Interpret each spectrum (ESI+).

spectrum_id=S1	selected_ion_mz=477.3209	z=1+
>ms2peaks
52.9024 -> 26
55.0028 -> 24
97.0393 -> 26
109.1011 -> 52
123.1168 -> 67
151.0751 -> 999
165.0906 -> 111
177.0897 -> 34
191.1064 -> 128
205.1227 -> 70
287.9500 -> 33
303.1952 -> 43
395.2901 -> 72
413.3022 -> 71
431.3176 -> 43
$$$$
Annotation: The ion is C28H45O6+. (p = 0.96). RT = 355 s.
Assigned peaks: 109.1011 C8H13+; 123.1168 C9H15+; 151.0751 C9H11O2+; 165.0906 C10H13O2+; 191.1064 C12H15O2+; 205.1227 C13H17O2+; 303.1952 C19H27O3+

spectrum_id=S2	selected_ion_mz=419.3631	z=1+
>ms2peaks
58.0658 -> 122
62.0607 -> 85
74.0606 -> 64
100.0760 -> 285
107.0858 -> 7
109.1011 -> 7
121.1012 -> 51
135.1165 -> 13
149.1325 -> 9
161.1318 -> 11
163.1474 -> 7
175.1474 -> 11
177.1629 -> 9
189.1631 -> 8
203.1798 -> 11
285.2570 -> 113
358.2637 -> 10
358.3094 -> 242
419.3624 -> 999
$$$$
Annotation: C26H47N2O2+; most likely C26H46N2O2 as [M+H]+. No structure assigned. Class: Steroids and steroid derivatives. (p = 0.94). RT = 350 s.
Assigned peaks: 58.0658 C3H8N+; 62.0607 C2H8NO+; 74.0606 C3H8NO+; 100.0760 C5H10NO+; 121.1012 C9H13+; 135.1165 C10H15+; 285.2570 C21H33+; 358.3094 C24H40NO+ (C2H7NO lost); 419.3624 precursor
Candidates for C26H46N2O2 [M+H]+, with the chance of each: CC(=O)N(C)C(C)C1CCC2C3CCC4CC([N+](C)(C)[O-])CCC4(C)C3CCC21C (in silico) (19%); not listed (81%)

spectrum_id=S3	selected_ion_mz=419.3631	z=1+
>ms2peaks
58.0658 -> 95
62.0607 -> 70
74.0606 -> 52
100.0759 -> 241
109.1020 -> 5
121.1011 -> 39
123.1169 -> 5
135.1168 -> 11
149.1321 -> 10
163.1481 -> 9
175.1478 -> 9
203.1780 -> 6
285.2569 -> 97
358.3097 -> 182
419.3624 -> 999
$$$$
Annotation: C26H47N2O2+; most likely C26H46N2O2 as [M+H]+. No structure assigned. (p = 0.94). RT = 353 s.
Assigned peaks: 58.0658 C3H8N+; 62.0607 C2H8NO+; 74.0606 C3H8NO+; 100.0759 C5H10NO+; 121.1011 C9H13+; 135.1168 C10H15+; 149.1321 C11H17+; 285.2569 C21H33+; 358.3097 C24H40NO+ (C2H7NO lost); 419.3624 precursor
Candidates for C26H46N2O2 [M+H]+, with the chance of each: CC(=O)N(C)C(C)C1CCC2C3CCC4CC([N+](C)(C)[O-])CCC4(C)C3CCC21C (in silico) (19%); not listed (81%)

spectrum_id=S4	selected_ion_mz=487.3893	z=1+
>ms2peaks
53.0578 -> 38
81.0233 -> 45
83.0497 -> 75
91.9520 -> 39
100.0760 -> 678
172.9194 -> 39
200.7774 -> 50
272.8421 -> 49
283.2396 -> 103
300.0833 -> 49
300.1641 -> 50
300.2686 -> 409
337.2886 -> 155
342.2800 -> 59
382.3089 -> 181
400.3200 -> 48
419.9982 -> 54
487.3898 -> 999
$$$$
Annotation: C30H51N2O3+; most likely C30H50N2O3 as [M+H]+. No structure assigned. Class: Steroids and steroid derivatives. (p = 0.92). RT = 366 s.
Assigned peaks: 83.0497 C5H7O+; 100.0760 C5H10NO+; 300.2686 C21H34N+; 337.2886 C25H37+; 400.3200 C26H42NO2+ (C4H9NO lost); 487.3898 precursor

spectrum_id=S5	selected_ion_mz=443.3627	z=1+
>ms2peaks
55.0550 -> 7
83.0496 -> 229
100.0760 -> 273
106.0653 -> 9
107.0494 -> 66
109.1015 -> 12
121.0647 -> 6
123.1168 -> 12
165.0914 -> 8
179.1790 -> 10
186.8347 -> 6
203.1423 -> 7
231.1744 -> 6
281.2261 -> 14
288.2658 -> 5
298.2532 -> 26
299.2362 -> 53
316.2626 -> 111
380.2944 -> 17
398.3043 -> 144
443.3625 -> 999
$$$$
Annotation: C28H47N2O2+; most likely C28H46N2O2 as [M+H]+. No structure assigned. (p = 0.97). RT = 348 s.
Assigned peaks: 83.0496 C5H7O+; 100.0760 C5H10NO+; 107.0494 C7H7O+; 109.1015 C8H13+; 123.1168 C9H15+; 281.2261 C21H29+; 298.2532 C21H32N+; 299.2362 C21H31O+; 316.2626 C21H34NO+; 380.2944 C26H38NO+ (C2H9NO lost); 398.3043 C26H40NO2+ (C2H7N lost); 443.3625 precursor
Candidates for C28H46N2O2 [M+H]+, with the chance of each: CC(C)=CC(=O)NC1CCC2(C)C(CCC3C2CCC2(C)C3CCC2C(C)N(C)C)C1=O (in silico) (5%); CC(C)=CC(=O)NC1CCC2(C)C(=CCC3C2CCC2(C)C3CC(O)C2C(C)N(C)C)C1 (4%); CC(C)=CC(=O)NC1CC2CCC3C4=CCC(C(C)N(C)C)C4(C)CCC3C2(C)CC1O (in silico) (3%); not listed (88%)

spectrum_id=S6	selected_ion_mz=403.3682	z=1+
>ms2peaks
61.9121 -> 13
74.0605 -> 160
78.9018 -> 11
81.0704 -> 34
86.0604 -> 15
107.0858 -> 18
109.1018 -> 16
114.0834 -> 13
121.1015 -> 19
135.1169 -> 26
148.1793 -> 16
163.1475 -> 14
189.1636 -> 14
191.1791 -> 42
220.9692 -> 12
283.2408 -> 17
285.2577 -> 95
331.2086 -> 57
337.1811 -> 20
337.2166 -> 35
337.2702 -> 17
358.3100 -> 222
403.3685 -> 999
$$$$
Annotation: C26H47N2O+; most likely C26H46N2O as [M+H]+. No structure assigned. Class: Steroids and steroid derivatives. (p = 0.96). RT = 351 s.
Assigned peaks: 74.0605 C3H8NO+; 81.0704 C6H9+; 86.0604 C4H8NO+; 107.0858 C8H11+; 109.1018 C8H13+; 121.1015 C9H13+; 135.1169 C10H15+; 163.1475 C12H19+; 189.1636 C14H21+; 191.1791 C14H23+; 285.2577 C21H33+; 358.3100 C24H40NO+ (C2H7N lost); 403.3685 precursor
Candidates for C26H46N2O [M+H]+, with the chance of each: isosarcodine, CC(=O)N(C)C1CCC2(C)C(CCC3C2CCC2(C)C3CCC2C(C)N(C)C)C1 (13%); Epipachysamine a, CC(=O)N(C)C(C)C1CCC2C3CCC4CC(N(C)C)CCC4(C)C3CCC21C (10%); not listed (77%)

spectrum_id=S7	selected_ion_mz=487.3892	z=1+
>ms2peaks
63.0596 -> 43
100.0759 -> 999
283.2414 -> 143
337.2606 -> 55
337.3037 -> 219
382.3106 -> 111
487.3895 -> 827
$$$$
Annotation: C30H51N2O3+; most likely C30H50N2O3 as [M+H]+. No structure assigned. (p = 0.94). RT = 368 s.
Assigned peaks: 100.0759 C5H10NO+; 283.2414 C21H31+; 382.3106 C26H40NO+; 487.3895 precursor
Candidates for C30H50N2O3 [M+H]+, with the chance of each: CC(=O)OC1C(NC(=O)C=C(C)C)CCC2(C)C3CCC4(C)C(CCC4C(C)N(C)C)C3CCC12 (13%); CC(=O)OC1CC2(C)C(CCC3C2CCC2(C)C3CCC2C(C)N(C)C)CC1NC(=O)C=C(C)C (6%); CC=C(C)C(=O)NC1CCC2(C)C3CCC4(C)C(CCC4C(C)N(C)C)C3CCC2C1OC(C)=O (4%); CC(=O)OC1CC2C3CCC4CC(NC(=O)C=C(C)C)CCC4(C)C3CCC2(C)C1C(C)N(C)C (4%); not listed (73%)

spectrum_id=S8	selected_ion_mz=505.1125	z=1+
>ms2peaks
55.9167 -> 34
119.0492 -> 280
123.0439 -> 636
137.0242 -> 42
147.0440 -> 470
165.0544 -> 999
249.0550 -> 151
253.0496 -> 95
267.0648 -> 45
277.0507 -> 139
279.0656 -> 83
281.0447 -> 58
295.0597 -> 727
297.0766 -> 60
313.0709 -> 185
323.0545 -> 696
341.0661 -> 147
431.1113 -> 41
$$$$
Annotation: The ion is C27H21O10+. (p = 0.98). RT = 349 s.
Assigned peaks: 119.0492 C8H7O+; 123.0439 C7H7O2+; 137.0242 C7H5O3+; 147.0440 C9H7O2+; 165.0544 C9H9O3+; 249.0550 C16H9O3+; 253.0496 C15H9O4+; 267.0648 C16H11O4+; 279.0656 C17H11O4+; 281.0447 C16H9O5+; 295.0597 C17H11O5+; 313.0709 C17H13O6+; 323.0545 C18H11O6+; 341.0661 C18H13O7+; 431.1113 C25H19O7+ (C2H2O3 lost)

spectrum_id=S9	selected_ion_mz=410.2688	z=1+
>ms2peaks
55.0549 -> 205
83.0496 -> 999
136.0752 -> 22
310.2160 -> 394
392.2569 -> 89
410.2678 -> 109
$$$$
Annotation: The ion is C26H36NO3+. (p = 0.98). RT = 373 s.
Assigned peaks: 55.0549 C4H7+; 83.0496 C5H7O+; 310.2160 C21H28NO+; 410.2678 precursor

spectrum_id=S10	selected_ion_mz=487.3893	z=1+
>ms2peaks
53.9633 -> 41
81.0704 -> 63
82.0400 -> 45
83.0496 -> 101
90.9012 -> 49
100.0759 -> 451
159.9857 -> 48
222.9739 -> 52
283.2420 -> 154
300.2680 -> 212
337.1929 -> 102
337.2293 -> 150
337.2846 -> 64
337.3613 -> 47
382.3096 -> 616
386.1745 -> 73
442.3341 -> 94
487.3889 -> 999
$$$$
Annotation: C30H51N2O3+; most likely C30H50N2O3 as [M+H]+. No structure assigned. Class: Steroids and steroid derivatives. (p = 0.91). RT = 364 s.
Assigned peaks: 81.0704 C6H9+; 83.0496 C5H7O+; 100.0759 C5H10NO+; 283.2420 C21H31+; 300.2680 C21H34N+; 337.2846 C20H37N2O2+; 382.3096 C26H40NO+; 487.3889 precursor

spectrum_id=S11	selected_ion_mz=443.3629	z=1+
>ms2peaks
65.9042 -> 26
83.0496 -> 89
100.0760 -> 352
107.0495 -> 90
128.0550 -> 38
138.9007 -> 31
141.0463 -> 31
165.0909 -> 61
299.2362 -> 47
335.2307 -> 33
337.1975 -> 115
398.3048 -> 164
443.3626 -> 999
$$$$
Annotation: C28H47N2O2+; most likely C28H46N2O2 as [M+H]+. No structure assigned. Class: Steroids and steroid derivatives. (p = 0.92). RT = 351 s.
Assigned peaks: 83.0496 C5H7O+; 100.0760 C5H10NO+; 107.0495 C7H7O+; 165.0909 C10H13O2+; 299.2362 C21H31O+; 398.3048 C26H40NO2+ (C2H7N lost); 443.3626 precursor
Candidates for C28H46N2O2 [M+H]+, with the chance of each: CC(C)=CC(=O)NC1CCC2(C)C(CCC3C2CCC2(C)C3CCC2C(C)N(C)C)C1=O (in silico) (5%); CC(C)=CC(=O)NC1CCC2(C)C(=CCC3C2CCC2(C)C3CC(O)C2C(C)N(C)C)C1 (4%); CC(C)=CC(=O)NC1CC2CCC3C4=CCC(C(C)N(C)C)C4(C)CCC3C2(C)CC1O (in silico) (3%); not listed (88%)

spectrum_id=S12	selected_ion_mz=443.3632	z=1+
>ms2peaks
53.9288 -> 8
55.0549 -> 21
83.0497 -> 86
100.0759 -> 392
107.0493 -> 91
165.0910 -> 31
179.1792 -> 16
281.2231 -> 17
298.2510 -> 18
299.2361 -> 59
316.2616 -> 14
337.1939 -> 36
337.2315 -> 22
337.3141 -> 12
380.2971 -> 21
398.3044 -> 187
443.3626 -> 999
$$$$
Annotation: C28H47N2O2+; most likely C28H46N2O2 as [M+H]+. No structure assigned. Class: Steroids and steroid derivatives. (p = 0.96). RT = 350 s.
Assigned peaks: 55.0549 C4H7+; 83.0497 C5H7O+; 100.0759 C5H10NO+; 107.0493 C7H7O+; 165.0910 C10H13O2+; 179.1792 C13H23+; 281.2231 C16H29N2O2+; 299.2361 C21H31O+; 398.3044 C26H40NO2+ (C2H7N lost); 443.3626 precursor
Candidates for C28H46N2O2 [M+H]+, with the chance of each: CC(C)=CC(=O)NC1CCC2(C)C(CCC3C2CCC2(C)C3CCC2C(C)N(C)C)C1=O (in silico) (5%); CC(C)=CC(=O)NC1CCC2(C)C(=CCC3C2CCC2(C)C3CC(O)C2C(C)N(C)C)C1 (4%); CC(C)=CC(=O)NC1CC2CCC3C4=CCC(C(C)N(C)C)C4(C)CCC3C2(C)CC1O (in silico) (3%); not listed (88%)

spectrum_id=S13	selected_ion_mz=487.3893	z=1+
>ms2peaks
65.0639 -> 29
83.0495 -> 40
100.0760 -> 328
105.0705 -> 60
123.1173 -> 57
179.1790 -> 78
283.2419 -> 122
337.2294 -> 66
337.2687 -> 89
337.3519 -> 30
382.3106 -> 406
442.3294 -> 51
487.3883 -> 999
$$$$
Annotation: C30H51N2O3+; most likely C30H50N2O3 as [M+H]+. No structure assigned. Class: Steroids and steroid derivatives. (p = 0.92). RT = 360 s.
Assigned peaks: 83.0495 C5H7O+; 100.0760 C5H10NO+; 105.0705 C8H9+; 123.1173 C9H15+; 179.1790 C13H23+; 283.2419 C21H31+; 382.3106 C26H40NO+; 487.3883 precursor

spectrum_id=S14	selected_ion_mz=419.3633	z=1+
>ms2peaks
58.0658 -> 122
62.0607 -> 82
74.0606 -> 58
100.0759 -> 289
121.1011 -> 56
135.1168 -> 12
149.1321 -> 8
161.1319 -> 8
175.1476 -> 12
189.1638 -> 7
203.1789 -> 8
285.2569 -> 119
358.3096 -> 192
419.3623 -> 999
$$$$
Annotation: C26H47N2O2+; most likely C26H46N2O2 as [M+H]+. No structure assigned. Class: Steroids and steroid derivatives. (p = 0.94). RT = 352 s.
Assigned peaks: 58.0658 C3H8N+; 62.0607 C2H8NO+; 74.0606 C3H8NO+; 100.0759 C5H10NO+; 121.1011 C9H13+; 135.1168 C10H15+; 175.1476 C13H19+; 285.2569 C21H33+; 358.3096 C24H40NO+ (C2H7NO lost); 419.3623 precursor
Candidates for C26H46N2O2 [M+H]+, with the chance of each: CC(=O)N(C)C(C)C1CCC2C3CCC4CC([N+](C)(C)[O-])CCC4(C)C3CCC21C (in silico) (19%); not listed (81%)

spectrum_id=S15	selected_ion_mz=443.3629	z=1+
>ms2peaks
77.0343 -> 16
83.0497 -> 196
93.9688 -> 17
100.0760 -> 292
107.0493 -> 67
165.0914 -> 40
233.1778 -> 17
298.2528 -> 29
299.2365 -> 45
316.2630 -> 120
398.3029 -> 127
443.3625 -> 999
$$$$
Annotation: C28H47N2O2+; most likely C28H46N2O2 as [M+H]+. No structure assigned. Class: Steroids and steroid derivatives. (p = 0.96). RT = 348 s.
Assigned peaks: 83.0497 C5H7O+; 100.0760 C5H10NO+; 107.0493 C7H7O+; 165.0914 C10H13O2+; 298.2528 C21H32N+; 299.2365 C21H31O+; 316.2630 C21H34NO+; 443.3625 precursor
Candidates for C28H46N2O2 [M+H]+, with the chance of each: CC(C)=CC(=O)NC1CCC2(C)C(CCC3C2CCC2(C)C3CCC2C(C)N(C)C)C1=O (in silico) (5%); CC(C)=CC(=O)NC1CCC2(C)C(=CCC3C2CCC2(C)C3CC(O)C2C(C)N(C)C)C1 (4%); CC(C)=CC(=O)NC1CC2CCC3C4=CCC(C(C)N(C)C)C4(C)CCC3C2(C)CC1O (in silico) (3%); not listed (88%)

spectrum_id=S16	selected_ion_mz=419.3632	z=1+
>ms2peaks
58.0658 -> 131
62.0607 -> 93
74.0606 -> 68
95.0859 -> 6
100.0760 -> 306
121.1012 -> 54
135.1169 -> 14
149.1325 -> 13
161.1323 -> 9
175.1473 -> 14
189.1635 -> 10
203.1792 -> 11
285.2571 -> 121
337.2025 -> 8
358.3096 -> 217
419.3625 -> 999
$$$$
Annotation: C26H47N2O2+; most likely C26H46N2O2 as [M+H]+. No structure assigned. Class: Steroids and steroid derivatives. (p = 0.94). RT = 350 s.
Assigned peaks: 58.0658 C3H8N+; 62.0607 C2H8NO+; 74.0606 C3H8NO+; 100.0760 C5H10NO+; 121.1012 C9H13+; 135.1169 C10H15+; 149.1325 C11H17+; 175.1473 C13H19+; 285.2571 C21H33+; 358.3096 C24H40NO+ (C2H7NO lost); 419.3625 precursor
Candidates for C26H46N2O2 [M+H]+, with the chance of each: CC(=O)N(C)C(C)C1CCC2C3CCC4CC([N+](C)(C)[O-])CCC4(C)C3CCC21C (in silico) (19%); not listed (81%)

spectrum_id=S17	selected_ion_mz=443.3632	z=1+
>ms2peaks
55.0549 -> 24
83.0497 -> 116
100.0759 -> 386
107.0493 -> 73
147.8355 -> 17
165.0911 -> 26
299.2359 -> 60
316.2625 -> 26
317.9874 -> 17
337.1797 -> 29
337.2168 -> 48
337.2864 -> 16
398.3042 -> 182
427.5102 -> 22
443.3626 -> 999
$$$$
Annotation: C28H47N2O2+; most likely C28H46N2O2 as [M+H]+. No structure assigned. Class: Steroids and steroid derivatives. (p = 0.94). RT = 349 s.
Assigned peaks: 55.0549 C4H7+; 83.0497 C5H7O+; 100.0759 C5H10NO+; 107.0493 C7H7O+; 165.0911 C10H13O2+; 299.2359 C21H31O+; 316.2625 C21H34NO+; 398.3042 C26H40NO2+ (C2H7N lost); 443.3626 precursor
Candidates for C28H46N2O2 [M+H]+, with the chance of each: CC(C)=CC(=O)NC1CCC2(C)C(CCC3C2CCC2(C)C3CCC2C(C)N(C)C)C1=O (in silico) (5%); CC(C)=CC(=O)NC1CCC2(C)C(=CCC3C2CCC2(C)C3CC(O)C2C(C)N(C)C)C1 (4%); CC(C)=CC(=O)NC1CC2CCC3C4=CCC(C(C)N(C)C)C4(C)CCC3C2(C)CC1O (in silico) (3%); not listed (88%)

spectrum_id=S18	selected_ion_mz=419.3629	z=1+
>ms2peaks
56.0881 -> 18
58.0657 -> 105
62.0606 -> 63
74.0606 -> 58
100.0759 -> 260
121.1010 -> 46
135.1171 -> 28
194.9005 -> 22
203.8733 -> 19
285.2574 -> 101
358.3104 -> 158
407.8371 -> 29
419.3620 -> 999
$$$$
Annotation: C26H47N2O2+; most likely C26H46N2O2 as [M+H]+. No structure assigned. Class: Steroids and steroid derivatives. (p = 0.94). RT = 354 s.
Assigned peaks: 58.0657 C3H8N+; 62.0606 C2H8NO+; 74.0606 C3H8NO+; 100.0759 C5H10NO+; 121.1010 C9H13+; 135.1171 C10H15+; 285.2574 C21H33+; 358.3104 C24H40NO+ (C2H7NO lost); 419.3620 precursor
Candidates for C26H46N2O2 [M+H]+, with the chance of each: CC(=O)N(C)C(C)C1CCC2C3CCC4CC([N+](C)(C)[O-])CCC4(C)C3CCC21C (in silico) (19%); not listed (81%)

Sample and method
Organism or sample type: Zamioculcas zamiifolia
Acquired on: Orbitrap Fusion
Material: stem
Setting: botanical garden, adult live plants
Project: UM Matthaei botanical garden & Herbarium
